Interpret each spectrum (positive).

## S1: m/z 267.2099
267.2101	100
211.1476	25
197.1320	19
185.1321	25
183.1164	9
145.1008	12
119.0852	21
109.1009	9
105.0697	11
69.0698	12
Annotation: Ion formula C20H27+; adduct and structure open. Estimated probability 1.00. It comes off at 8.3 min.

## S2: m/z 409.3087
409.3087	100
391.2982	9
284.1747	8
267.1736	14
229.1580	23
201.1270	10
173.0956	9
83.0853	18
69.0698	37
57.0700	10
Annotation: Ion formula C28H41O2+; adduct and structure open. Estimated probability 0.97. It comes off at 8.3 min.

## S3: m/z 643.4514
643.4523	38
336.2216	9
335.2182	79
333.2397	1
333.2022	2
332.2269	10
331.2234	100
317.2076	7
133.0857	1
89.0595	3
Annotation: Unknown. It comes off at 8.3 min.

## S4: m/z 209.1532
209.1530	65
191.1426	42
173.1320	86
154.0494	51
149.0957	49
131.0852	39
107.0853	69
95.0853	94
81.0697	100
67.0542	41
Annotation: Ion formula C13H21O2+; adduct and structure open. Estimated probability 1.00. It comes off at 8.4 min.

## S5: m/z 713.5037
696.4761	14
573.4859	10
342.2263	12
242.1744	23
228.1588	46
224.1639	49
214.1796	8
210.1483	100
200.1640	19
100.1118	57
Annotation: Level 3: related to the [M+NH4]+ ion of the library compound, CCC(C)C1C(=O)OC(C(C)C)C(=O)N(C)C(C(C)C)C(=O)OC(C(C)C)C(=O)N(C)C(C(C)C)C(=O)OC(CC(C)C)C(=O)N1C, with +C2H4 (+28.0313 Da). Formula C37H65N3O9, [M+NH4]+. Treat the relationship as a lead only. It comes off at 8.4 min.

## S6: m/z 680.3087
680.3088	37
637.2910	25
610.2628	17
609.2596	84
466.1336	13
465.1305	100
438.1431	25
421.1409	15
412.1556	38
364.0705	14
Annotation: Unknown. It comes off at 8.4 min.

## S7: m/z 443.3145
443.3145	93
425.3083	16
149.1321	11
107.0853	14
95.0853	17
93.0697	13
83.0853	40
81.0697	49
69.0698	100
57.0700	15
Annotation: Ion formula C28H43O4+; adduct and structure open. Estimated probability 1.00. It comes off at 8.4 min.

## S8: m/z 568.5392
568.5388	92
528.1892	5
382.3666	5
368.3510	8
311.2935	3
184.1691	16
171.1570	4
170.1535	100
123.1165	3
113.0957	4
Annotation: Formula C34H69N3O3 ([M+H]+), rings plus double bonds: 2. No structure assigned. It comes off at 8.4 min.

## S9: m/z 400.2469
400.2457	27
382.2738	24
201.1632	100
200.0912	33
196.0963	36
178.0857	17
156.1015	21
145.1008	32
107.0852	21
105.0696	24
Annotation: Likely formula C24H33NO4 ([M+H]+, ion C24H34NO4+). Estimated probability 0.98. It comes off at 8.4 min.
Structure candidates for C24H33NO4 [M+H]+, most likely first: CC=CC=CC1C=CC2CC(C)CCC2C1(C)C(=O)C1C(=O)NC(C(C)O)C1=O: 0.17; CC=CC=CC1C=CC2CC(C)CCC2C1(C)C(=O)C1=C(O)C(CO)N(C)C1=O (in silico): 0.07; other: 0.76

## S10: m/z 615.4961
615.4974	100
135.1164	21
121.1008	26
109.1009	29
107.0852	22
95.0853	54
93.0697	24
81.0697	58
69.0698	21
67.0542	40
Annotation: Ion formula C39H67O5+; adduct and structure open. Likely class: Glycerolipids. Estimated probability 0.99. It comes off at 8.4 min.

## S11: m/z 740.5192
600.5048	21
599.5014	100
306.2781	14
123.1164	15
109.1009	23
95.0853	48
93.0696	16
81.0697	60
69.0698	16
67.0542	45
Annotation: [M+H]+ of PE 36:4, C41H74NO8P (rule-based lipid annotation). Only the total of carbons and double bonds is known. It comes off at 8.4 min.

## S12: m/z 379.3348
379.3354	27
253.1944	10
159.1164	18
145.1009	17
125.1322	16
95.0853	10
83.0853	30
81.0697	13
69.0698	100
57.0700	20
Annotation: Ion formula C28H43+; adduct and structure open. Likely class: Steroids and steroid derivatives. Estimated probability 1.00. It comes off at 8.4 min.
Structure candidates, most likely first: Ergosterol, CC(C)C(C)C=CC(C)C1CCC2C3=CC=C4CC(O)CCC4(C)C3CCC21C as [M+H-H2O]+: 0.26; CC(C)C(C)C=CC(C)C1CCC2C3C(O)C=C4CC(O)CCC4(C)C3CCC12C as [M+H-2H2O]+: 0.08; CC1=C(C=CC2=CCCC3(C)C2CCC3C(C)C=CC(C)C(C)C)CC(O)CC1 as [M+H-H2O]+: 0.04; ergosta-7,22-diene-3beta,6beta-diol, CC(C)C(C)C=CC(C)C1CCC2C3=CC(O)C4CC(O)CCC4(C)C3CCC21C as [M+H-2H2O]+: 0.03; other: 0.59

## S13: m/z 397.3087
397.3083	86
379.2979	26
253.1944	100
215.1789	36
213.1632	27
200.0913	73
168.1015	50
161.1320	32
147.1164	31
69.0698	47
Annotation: Ion formula C27H41O2+; adduct and structure open. Estimated probability 0.99. It comes off at 8.4 min.
Structure candidates, most likely first: diosgenin, CC1CCC2(OC1)OC1CC3C4CC=C5CC(O)CCC5(C)C4CCC3(C)C1C2C as [M+H-H2O]+: 0.24; Spirosta-3,5-diene, CC1CCC2(OC1)OC1CC3C4CC=C5C=CCCC5(C)C4CCC3(C)C1C2C as [M+H]+: 0.07; C=C1C2CC3C(CCC4CC(O)CCC43C)C2CC2OC3(CCC(C)CO3)C(C)C12 as [M+H-H2O]+: 0.04; Chlorogenin, CC1CCC2(OC1)OC1CC3C4CC(O)C5CC(O)CCC5(C)C4CCC3(C)C1C2C as [M+H-2H2O]+: 0.04; other: 0.61

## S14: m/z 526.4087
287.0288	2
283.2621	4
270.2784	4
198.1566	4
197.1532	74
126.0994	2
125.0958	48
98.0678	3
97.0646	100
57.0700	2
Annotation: Ion formula probably C30H56NO6+. Estimated probability 0.51. It comes off at 8.5 min.

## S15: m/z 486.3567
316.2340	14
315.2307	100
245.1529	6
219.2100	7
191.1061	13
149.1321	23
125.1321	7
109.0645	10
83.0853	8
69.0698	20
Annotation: Ion formula probably C30H48NO4+. Another ion of the same compound would help confirm this. Estimated probability 0.79. It comes off at 8.5 min.

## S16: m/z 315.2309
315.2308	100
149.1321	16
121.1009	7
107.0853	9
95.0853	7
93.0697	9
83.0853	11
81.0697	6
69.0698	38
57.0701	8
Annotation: Ion formula C21H31O2+; adduct and structure open. Estimated probability 1.00. It comes off at 8.5 min.

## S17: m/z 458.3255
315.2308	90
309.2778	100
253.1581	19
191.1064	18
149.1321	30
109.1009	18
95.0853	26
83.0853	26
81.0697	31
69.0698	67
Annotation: Ion formula C28H44NO4+; adduct and structure open. Estimated probability 0.93. It comes off at 8.5 min.

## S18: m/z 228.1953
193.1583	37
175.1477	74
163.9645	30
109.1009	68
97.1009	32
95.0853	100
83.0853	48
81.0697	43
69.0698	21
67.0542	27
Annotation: Ion formula C13H26NO2+; adduct and structure open. Likely class: Fatty Acyls. Estimated probability 1.00. It comes off at 8.5 min.

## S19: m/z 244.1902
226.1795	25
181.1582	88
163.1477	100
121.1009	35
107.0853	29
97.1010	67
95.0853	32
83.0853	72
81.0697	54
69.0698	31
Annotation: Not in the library, but it fragments like Brassylic acid (O=C(O)CCCCCCCCCCCC(=O)O) offset by -0.9840 = +HN -O. Likely C13H25NO3, observed as [M+H]+. Suggests O replaced by NH (such as acid to amide). The scaffold is a hypothesis. It comes off at 8.5 min.

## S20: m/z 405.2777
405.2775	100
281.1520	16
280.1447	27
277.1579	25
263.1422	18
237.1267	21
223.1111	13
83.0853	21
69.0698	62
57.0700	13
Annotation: Ion formula probably C28H37O2+. Estimated probability 0.55. It comes off at 8.6 min.

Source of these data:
Organism or sample type: Alternaria
Mass spectrometer: Q Exactive
Study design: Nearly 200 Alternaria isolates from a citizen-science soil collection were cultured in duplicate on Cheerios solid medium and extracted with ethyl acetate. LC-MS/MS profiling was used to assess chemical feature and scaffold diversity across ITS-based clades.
Material: fungal culture extract
Time: 3 weeks
Method: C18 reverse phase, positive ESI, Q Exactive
Extract: ethyl acetate
Study: Chemical and Genetic Fungal Diversity
